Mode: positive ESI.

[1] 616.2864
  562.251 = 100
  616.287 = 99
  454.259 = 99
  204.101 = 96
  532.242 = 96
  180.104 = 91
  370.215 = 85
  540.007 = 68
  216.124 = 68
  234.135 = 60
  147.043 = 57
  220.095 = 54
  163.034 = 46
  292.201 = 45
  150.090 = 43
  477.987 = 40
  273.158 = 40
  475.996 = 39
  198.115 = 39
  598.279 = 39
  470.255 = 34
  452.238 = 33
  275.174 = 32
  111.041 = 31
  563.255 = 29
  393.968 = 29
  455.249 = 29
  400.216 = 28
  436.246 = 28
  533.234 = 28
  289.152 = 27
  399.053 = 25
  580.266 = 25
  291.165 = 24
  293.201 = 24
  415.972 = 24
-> Ion C30H37F3N7O4+; neutral C30H36F3N7O4, RDBE 15; structure open. Eluted at 217 s.
Peaks: 180.104: C7H15FNO3+; 234.135: C11H16N5O+; 273.158: C14H20F3N2+; 275.174: C14H21N5O+•; 293.201: C20H25N2+; 454.259: C20H33FN7O4+ (loss of C10H4F2); 532.242: C28H33F3N3O4+ (loss of C2H4N4); 533.234: C28H29F2N7O2+•; 580.266: C30H33F3N7O2+ (loss of 2 H2O); 616.287: precursor

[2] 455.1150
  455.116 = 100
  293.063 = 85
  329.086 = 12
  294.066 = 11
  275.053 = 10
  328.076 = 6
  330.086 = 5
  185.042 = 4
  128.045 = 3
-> Likely formula C18H24O12 ([M+Na]+, ion C18H24NaO12+). Eluted at 37 s.
Peaks: 185.042: C6H10NaO5+; 275.053: C12H12NaO6+ (loss of C6H12O6); 293.063: C12H14NaO7+ (loss of C6H10O5); 455.116: precursor
Possible structures for C18H24O12 [M+Na]+ (probability): 24% Griselinoside, COC(=O)C1=COC(OC2OC(CO)C(O)C(O)C2O)C2C(C(=O)OC)CC(=O)C12; 8% Asperulosidic acid, CC(=O)OCC1=CC(O)C2C(C(=O)O)=COC(OC3OC(CO)C(O)C(O)C3O)C12; 68% something else

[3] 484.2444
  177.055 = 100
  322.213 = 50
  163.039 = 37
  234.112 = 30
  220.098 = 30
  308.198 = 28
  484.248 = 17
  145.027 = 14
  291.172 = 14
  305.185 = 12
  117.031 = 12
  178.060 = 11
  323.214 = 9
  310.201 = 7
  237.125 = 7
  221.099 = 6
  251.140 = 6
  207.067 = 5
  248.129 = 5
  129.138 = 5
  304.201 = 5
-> Likely formula C26H33N3O6 ([M+H]+, ion C26H34N3O6+). Eluted at 222 s.
Peaks: 163.039: C9H7O3+; 177.055: C10H9O3+; 220.098: C12H14NO3+; 234.112: C13H16NO3+; 248.129: C14H18NO3+; 251.140: C13H19N2O3+; 308.198: C16H26N3O3+ (loss of C10H8O3); 322.213: C17H28N3O3+ (loss of C9H6O3); 484.248: precursor
Possible structures for C26H33N3O6 [M+H]+ (probability): 6% Caffeoyl,feruloyl-spermidine, COc1cc(C=CC(=O)NCCCCNCCCNC(=O)C=Cc2ccc(O)c(O)c2)ccc1O; 5% COc1cc(C=CC(=O)NCCCN(CCCCN)C(=O)C=Cc2ccc(O)c(O)c2)ccc1O (in silico); 4% COc1cc(C=CC(=O)NCCCNCCCCNC(=O)C=Cc2ccc(O)c(O)c2)ccc1O (in silico); 85% something else

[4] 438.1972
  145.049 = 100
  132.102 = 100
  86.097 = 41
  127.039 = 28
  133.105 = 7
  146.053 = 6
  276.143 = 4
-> The ion is C18H32NO11+. Eluted at 24 s.
Peaks: 86.097: C5H12N+; 127.039: C6H7O3+; 132.102: C6H14NO2+; 145.049: C6H9O4+

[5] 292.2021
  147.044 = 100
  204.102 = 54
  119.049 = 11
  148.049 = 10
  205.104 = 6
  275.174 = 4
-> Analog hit: a known compound | NCCCCNCCCNC(=O)C=Cc1ccccc1 | [M+H]+ | delta +15.9949 | +O. So [M+H]+ of C16H25N3O2. The link is tentative. Eluted at 228 s.
Peaks: 119.049: C8H7O+ (loss of C8H19N3O); 147.044: C9H7O2+ (loss of C7H19N3); 204.102: C12H14NO2+ (loss of C4H12N2)

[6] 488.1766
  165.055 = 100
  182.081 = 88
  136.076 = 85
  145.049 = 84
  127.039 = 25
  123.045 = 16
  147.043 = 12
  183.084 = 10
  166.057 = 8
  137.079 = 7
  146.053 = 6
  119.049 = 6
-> The ion is C21H30NO12+. Class: Carboxylic acids and derivatives. Eluted at 23 s.
Peaks: 119.049: C8H7O+; 123.045: C7H7O2+; 127.039: C6H7O3+; 136.076: C8H10NO+; 145.049: C6H9O4+; 165.055: C9H9O3+; 182.081: C9H12NO3+

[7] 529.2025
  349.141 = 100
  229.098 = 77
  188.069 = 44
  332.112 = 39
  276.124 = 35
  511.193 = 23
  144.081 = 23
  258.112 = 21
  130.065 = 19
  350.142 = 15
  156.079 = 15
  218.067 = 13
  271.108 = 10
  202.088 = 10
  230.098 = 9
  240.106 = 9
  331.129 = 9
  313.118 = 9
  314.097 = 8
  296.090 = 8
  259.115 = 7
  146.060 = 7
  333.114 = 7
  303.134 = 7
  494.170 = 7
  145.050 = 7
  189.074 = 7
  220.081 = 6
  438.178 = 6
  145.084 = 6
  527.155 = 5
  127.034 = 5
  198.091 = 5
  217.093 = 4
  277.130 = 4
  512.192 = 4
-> Likely formula C23H32N2O12 ([M+H]+, ion C23H33N2O12+). Eluted at 55 s.
Peaks: 130.065: C9H8N+; 144.081: C10H10N+; 145.050: C6H9O4+; 146.060: C9H8NO+; 218.067: C8H12NO6+; 220.081: C8H14NO6+; 229.098: C13H13N2O2+; 258.112: C15H16NO3+; 271.108: C15H15N2O3+; 276.124: C15H18NO4+; 303.134: C16H19N2O4+; 331.129: C17H19N2O5+ (loss of C6H14O7); 332.112: C17H18NO6+ (loss of C6H15NO6); 349.141: C17H21N2O6+ (loss of C6H12O6); 438.178: C21H28NO9+ (loss of C2H5NO3); 511.193: C23H31N2O11+ (loss of H2O)

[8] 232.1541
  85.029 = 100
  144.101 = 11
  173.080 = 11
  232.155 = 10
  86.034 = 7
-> The ion is C11H22NO4+. Class: Fatty Acyls. Eluted at 43 s.
Peaks: 85.029: C4H5O2+ (loss of C7H17NO2); 144.101: C7H14NO2+ (loss of C4H8O2); 232.155: precursor

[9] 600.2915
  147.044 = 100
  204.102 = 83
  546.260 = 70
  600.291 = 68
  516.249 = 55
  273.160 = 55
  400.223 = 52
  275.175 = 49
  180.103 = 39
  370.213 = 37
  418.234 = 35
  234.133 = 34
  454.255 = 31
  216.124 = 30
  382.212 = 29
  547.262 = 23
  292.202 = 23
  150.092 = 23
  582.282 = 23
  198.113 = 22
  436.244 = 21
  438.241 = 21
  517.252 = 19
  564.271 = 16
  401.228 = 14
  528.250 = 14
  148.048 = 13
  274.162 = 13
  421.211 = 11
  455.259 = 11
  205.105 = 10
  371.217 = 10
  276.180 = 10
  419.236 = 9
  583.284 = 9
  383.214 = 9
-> Likely formula C31H41N3O9 ([M+H]+, ion C31H42N3O9+). Eluted at 225 s.
Peaks: 147.044: C9H7O2+; 150.092: C9H12NO+; 180.103: C10H14NO2+; 198.113: C10H16NO3+; 204.102: C12H14NO2+; 216.124: C10H18NO4+; 234.133: C10H20NO5+; 273.160: C16H21N2O2+; 275.175: C16H23N2O2+; 292.202: C16H26N3O2+; 370.213: C21H28N3O3+; 382.212: C22H28N3O3+; 400.223: C22H30N3O4+; 418.234: C22H32N3O5+ (loss of C9H10O4); 421.211: C22H31NO7+•; 436.244: C22H34N3O6+ (loss of C9H8O3); 454.255: C22H36N3O7+ (loss of C9H6O2); 516.249: C30H34N3O5+ (loss of CH8O4); 528.250: C31H34N3O5+ (loss of H8O4); 546.260: C31H36N3O6+ (loss of 3 H2O); 564.271: C31H38N3O7+ (loss of 2 H2O); 582.282: C31H40N3O8+ (loss of H2O); 600.291: precursor
Possible structures for C31H41N3O9 [M+H]+ (probability): 14% O=C(C=Cc1ccc(O)cc1)NCCCN(CCCCNCC(=O)C(O)C(O)C(O)CO)C(=O)C=Cc1ccc(O)cc1 (in silico); 86% something else

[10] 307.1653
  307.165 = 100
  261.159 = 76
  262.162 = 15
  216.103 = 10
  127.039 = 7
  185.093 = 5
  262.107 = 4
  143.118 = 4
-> Best ion formula, uncertain: C16H23N2O4+. This ion alone may not settle the call. Eluted at 47 s.
Peaks: 127.039: C6H7O3+ (loss of C10H16N2O); 143.118: C7H15N2O+ (loss of C9H8O3); 185.093: C8H13N2O3+ (loss of C8H10O); 216.103: C13H14NO2+ (loss of C3H9NO2); 261.159: C15H21N2O2+ (loss of CH2O2); 262.107: C14H16NO4+ (loss of C2H7N); 307.165: precursor

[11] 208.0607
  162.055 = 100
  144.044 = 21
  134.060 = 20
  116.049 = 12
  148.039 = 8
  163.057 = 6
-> Likely formula C10H9NO4 ([M+H]+, ion C10H10NO4+). Class: Indoles and derivatives. Eluted at 102 s.
Peaks: 116.049: C8H6N+ (loss of C2H4O4); 134.060: C8H8NO+ (loss of C2H2O3); 144.044: C9H6NO+ (loss of CH2O2 + H2O); 148.039: C8H6NO2+ (loss of C2H4O2); 162.055: C9H8NO2+ (loss of CH2O2)
Possible structures for C10H9NO4 [M+H]+ (probability): 14% 2-(7-hydroxy-2-oxo-1,3-dihydroindol-3-yl)acetic acid, O=C(O)CC1C(=O)Nc2c(O)cccc21; 5% 2-(6-hydroxy-2-oxo-1,3-dihydroindol-3-yl)acetic acid, O=C(O)CC1C(=O)Nc2cc(O)ccc21; 3% 2-(5-hydroxy-2-oxo-1,3-dihydroindol-3-yl)acetic acid, O=C(O)CC1C(=O)Nc2ccc(O)cc21 (in silico); 78% something else

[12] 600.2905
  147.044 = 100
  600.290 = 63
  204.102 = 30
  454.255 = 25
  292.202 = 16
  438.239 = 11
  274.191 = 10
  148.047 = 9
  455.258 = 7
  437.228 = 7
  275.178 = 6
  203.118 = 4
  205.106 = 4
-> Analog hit: Dicoumaroyl Spermidine | O=C(C=Cc1ccc(O)cc1)NCCCCNCCCNC(=O)C=Cc1ccc(O)cc1 | [M+H]+ | delta +162.0528 | +C6H10O5. That gives C31H41N3O9 ([M+H]+). Treat the relationship as a lead only. Eluted at 204 s.
Peaks: 147.044: C9H7O2+; 203.118: C12H15N2O+; 204.102: C12H14NO2+; 274.191: C16H24N3O+; 292.202: C16H26N3O2+; 437.228: C22H33N2O7+ (loss of C9H9NO2); 438.239: C25H32N3O4+ (loss of C6H10O5); 454.255: C22H36N3O7+ (loss of C9H6O2); 600.290: precursor

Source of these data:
Source given for the study: food metagenome
Mass spectrometer: maXis
Study design: Global FoodOmics survey of thousands of food and beverage samples, ethanol-extracted and profiled by untargeted LC-MS/MS. It includes a cider fermentation time series of apple juice and skin sampled over fermentation days across orchards and apple varieties.
Material: food
Method: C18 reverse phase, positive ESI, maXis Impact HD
Extract: ethanol-water
Title: GFOP - Food - Plate1-26;28
